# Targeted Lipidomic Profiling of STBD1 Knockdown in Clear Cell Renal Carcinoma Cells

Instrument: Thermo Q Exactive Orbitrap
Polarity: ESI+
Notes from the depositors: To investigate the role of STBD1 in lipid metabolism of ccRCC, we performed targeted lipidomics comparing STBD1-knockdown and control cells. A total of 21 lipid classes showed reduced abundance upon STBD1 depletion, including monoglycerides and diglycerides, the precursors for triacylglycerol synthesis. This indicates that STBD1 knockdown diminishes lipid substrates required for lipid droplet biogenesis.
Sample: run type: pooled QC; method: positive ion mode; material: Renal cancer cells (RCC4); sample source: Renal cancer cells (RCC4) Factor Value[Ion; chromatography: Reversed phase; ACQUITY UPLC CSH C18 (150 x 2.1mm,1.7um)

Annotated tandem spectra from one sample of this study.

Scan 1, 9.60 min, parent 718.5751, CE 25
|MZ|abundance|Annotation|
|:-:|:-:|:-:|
|86.097|4||
|104.107|1||
|125.000|2||
|184.073|100|C5H15NO4P+|
|577.519|3||
|718.575|3|C40H81NO7P+ precursor|
Interpretation: Level 3: PC O-32:1 | C40H80NO7P | [M+H]+.

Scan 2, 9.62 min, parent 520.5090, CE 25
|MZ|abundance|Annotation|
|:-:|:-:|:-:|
|252.269|11||
|256.263|2||
|264.269|100||
|282.279|14|C18H36NO+|
|502.499|2||
|520.507|6|C34H66NO2+ precursor|
Interpretation: Level 3: Cer 18:1;O2/16:0 | C34H67NO3 | [M+H-H2O]+.

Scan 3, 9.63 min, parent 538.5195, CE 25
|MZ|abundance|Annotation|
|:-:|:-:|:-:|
|121.102|2||
|178.945|2||
|252.269|10|C17H34N+|
|256.262|3||
|264.245|2||
|264.269|100||
|282.280|16|C18H36NO+|
|282.316|29|C19H40N+|
|299.061|3||
|313.701|2||
|490.500|2||
|520.508|9||
|520.582|28||
Interpretation: Level 3: Cer 18:1;O2/16:0 | C34H67NO3 | [M+H]+.

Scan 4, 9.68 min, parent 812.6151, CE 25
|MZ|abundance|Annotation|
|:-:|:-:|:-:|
|86.097|4|C5H12N+|
|125.000|2||
|184.073|100|C5H15NO4P+|
|185.077|3||
|207.998|5||
|812.623|3|C46H87NO8P+ precursor|
Interpretation: [M+H]+ of PC 38:3, C46H86NO8P (rule-based lipid annotation).

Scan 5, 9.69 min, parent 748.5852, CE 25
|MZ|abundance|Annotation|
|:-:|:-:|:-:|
|86.097|4||
|125.000|2||
|164.009|1||
|184.073|100|C5H15NO4P+|
|748.590|3|C41H83NO8P+ precursor|
Interpretation: C41H83NO8P+; most likely C41H82NO8P as [M+H]+. No structure assigned. Likely class: Glycerophospholipids.
